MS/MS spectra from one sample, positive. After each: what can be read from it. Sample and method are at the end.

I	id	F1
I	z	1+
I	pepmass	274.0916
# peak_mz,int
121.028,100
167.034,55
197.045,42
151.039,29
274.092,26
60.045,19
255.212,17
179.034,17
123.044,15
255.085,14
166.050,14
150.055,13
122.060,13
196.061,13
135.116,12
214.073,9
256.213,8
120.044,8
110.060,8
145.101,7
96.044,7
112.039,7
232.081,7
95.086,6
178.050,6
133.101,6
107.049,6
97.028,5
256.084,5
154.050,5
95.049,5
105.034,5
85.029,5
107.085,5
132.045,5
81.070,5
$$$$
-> Composition C11H16NO7+; not identified further. Likely class: Organooxygen compounds. Retention time: 8.6 min.
Annotated peaks: m/z 60.045 C2H6NO+; m/z 81.070 C6H9+; m/z 85.029 C4H5O2+; m/z 95.049 C6H7O+; m/z 95.086 C7H11+; m/z 96.044 C5H6NO+; m/z 97.028 C5H5O2+; m/z 105.034 C7H5O+; m/z 107.049 C7H7O+; m/z 107.085 C8H11+; m/z 110.060 C6H8NO+; m/z 112.039 C5H6NO2+; m/z 120.044 C7H6NO+; m/z 121.028 C7H5O2+; m/z 122.060 C7H8NO+; m/z 123.044 C7H7O2+; m/z 132.045 C8H6NO+; m/z 133.101 C10H13+; m/z 150.055 C8H8NO2+; m/z 151.039 C8H7O3+; m/z 154.050 C7H8NO3+; m/z 166.050 C8H8NO3+; m/z 167.034 C8H7O4+; m/z 178.050 C9H8NO3+ (C2H8O4 lost); m/z 179.034 C9H7O4+ (C2H9NO3 lost); m/z 196.061 C9H10NO4+ (C2H6O3 lost); m/z 197.045 C9H9O5+ (C2H7NO2 lost); m/z 232.081 C9H14NO6+ (C2H2O lost); m/z 274.092 precursor

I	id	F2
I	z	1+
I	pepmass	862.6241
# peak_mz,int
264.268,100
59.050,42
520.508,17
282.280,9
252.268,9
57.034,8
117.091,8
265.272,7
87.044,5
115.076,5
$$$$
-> Likely formula C46H87NO13 ([M+H]+, ion C46H88NO13+). Likely class: Sphingolipids. Retention time: 6.6 min.
Annotated peaks: m/z 57.034 C3H5O+; m/z 59.050 C3H7O+; m/z 87.044 C4H7O2+; m/z 115.076 C6H11O2+; m/z 117.091 C6H13O2+; m/z 252.268 C17H34N+; m/z 264.268 C18H34N+; m/z 282.280 C18H36NO+; m/z 520.508 C34H66NO2+

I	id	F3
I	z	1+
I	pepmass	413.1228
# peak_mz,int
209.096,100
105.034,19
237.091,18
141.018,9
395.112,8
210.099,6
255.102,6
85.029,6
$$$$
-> Composition C22H21O8+; not identified further. Likely class: Benzene and substituted derivatives. Retention time: 8.7 min.
Annotated peaks: m/z 85.029 C4H5O2+; m/z 105.034 C7H5O+; m/z 141.018 C6H5O4+; m/z 209.096 C15H13O+; m/z 237.091 C16H13O2+; m/z 255.102 C16H15O3+; m/z 395.112 C22H19O7+ (H2O lost)

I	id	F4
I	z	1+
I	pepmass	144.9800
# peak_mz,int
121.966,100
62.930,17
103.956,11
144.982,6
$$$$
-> Not annotated. Retention time: 6.9 min.

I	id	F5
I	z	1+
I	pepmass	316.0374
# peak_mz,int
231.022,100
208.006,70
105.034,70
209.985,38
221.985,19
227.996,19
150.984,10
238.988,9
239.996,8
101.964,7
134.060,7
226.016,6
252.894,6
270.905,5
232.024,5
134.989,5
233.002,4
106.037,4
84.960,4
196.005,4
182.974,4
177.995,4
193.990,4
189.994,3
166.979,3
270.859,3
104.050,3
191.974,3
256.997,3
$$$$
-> Unassigned. Retention time: 7.9 min.

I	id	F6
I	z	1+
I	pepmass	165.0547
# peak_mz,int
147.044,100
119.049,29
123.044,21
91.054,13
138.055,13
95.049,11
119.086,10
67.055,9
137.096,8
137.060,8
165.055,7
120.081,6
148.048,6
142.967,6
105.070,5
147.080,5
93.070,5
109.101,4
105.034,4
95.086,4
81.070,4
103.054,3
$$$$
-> Level 3: related to the [M+H-H2O]+ ion of 3,4-dihydroxyphenylglycol, OCC(O)c1ccc(O)c(O)c1, with +C (+12.0000 Da). That gives C9H9O3+. The formula is firmer than the structure. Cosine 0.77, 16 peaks. Retention time: 8.6 min.
Annotated peaks: m/z 81.070 C6H9+ (C3O3 lost); m/z 91.054 C7H7+ (C2H2O3 lost); m/z 93.070 C7H9+ (C2O3 lost); m/z 95.049 C6H7O+ (C3H2O2 lost); m/z 105.034 C7H5O+ (C2H4O2 lost); m/z 119.049 C8H7O+ (CH2O2 lost); m/z 123.044 C7H7O2+ (C2H2O lost); m/z 137.060 C8H9O2+ (CO lost); m/z 147.044 C9H7O2+ (H2O lost); m/z 165.055 precursor

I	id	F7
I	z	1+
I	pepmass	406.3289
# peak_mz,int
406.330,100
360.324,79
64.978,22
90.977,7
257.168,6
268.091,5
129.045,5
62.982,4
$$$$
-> Unknown. Retention time: 7.4 min.

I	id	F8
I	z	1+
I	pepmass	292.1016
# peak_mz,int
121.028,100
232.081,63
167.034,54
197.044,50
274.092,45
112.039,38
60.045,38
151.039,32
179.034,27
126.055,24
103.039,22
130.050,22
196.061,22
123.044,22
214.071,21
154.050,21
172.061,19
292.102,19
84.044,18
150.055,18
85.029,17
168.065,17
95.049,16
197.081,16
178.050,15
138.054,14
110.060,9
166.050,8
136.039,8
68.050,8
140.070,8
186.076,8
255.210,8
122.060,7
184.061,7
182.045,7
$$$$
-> Composition C11H18NO8+; not identified further. Likely class: Organooxygen compounds. Retention time: 8.6 min.
Annotated peaks: m/z 60.045 C2H6NO+; m/z 68.050 C4H6N+; m/z 84.044 C4H6NO+; m/z 85.029 C4H5O2+; m/z 95.049 C6H7O+; m/z 103.039 C4H7O3+; m/z 110.060 C6H8NO+; m/z 112.039 C5H6NO2+; m/z 121.028 C7H5O2+; m/z 122.060 C7H8NO+; m/z 123.044 C7H7O2+; m/z 126.055 C6H8NO2+; m/z 130.050 C5H8NO3+; m/z 136.039 C7H6NO2+; m/z 138.054 C7H8NO2+; m/z 140.070 C7H10NO2+; m/z 150.055 C8H8NO2+; m/z 151.039 C8H7O3+; m/z 154.050 C7H8NO3+; m/z 166.050 C8H8NO3+; m/z 167.034 C8H7O4+; m/z 168.065 C8H10NO3+; m/z 172.061 C7H10NO4+; m/z 178.050 C9H8NO3+; m/z 179.034 C9H7O4+; m/z 182.045 C8H8NO4+; m/z 184.061 C8H10NO4+; m/z 186.076 C8H12NO4+; m/z 196.061 C9H10NO4+ (C2H8O4 lost); m/z 197.044 C9H9O5+ (C2H9NO3 lost); m/z 197.081 C10H13O4+ (CH5NO4 lost); m/z 214.071 C9H12NO5+ (C2H6O3 lost); m/z 232.081 C9H14NO6+ (C2H4O2 lost); m/z 274.092 C11H16NO7+ (H2O lost); m/z 292.102 precursor

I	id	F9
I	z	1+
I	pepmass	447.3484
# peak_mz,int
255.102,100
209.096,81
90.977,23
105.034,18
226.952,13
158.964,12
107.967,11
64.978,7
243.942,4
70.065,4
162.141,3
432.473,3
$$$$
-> No annotation. Retention time: 6.6 min.

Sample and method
Sample origin: Homo sapiens
Acquired on: Q Exactive
Study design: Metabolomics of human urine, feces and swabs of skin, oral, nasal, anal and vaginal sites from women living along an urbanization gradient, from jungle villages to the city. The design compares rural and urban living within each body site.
Clinical group: healthy
Extract: methanol
Material: urine
Method: C18 positive ESI, Q Exactive
Dataset: Amerindians UrbanizationGradient
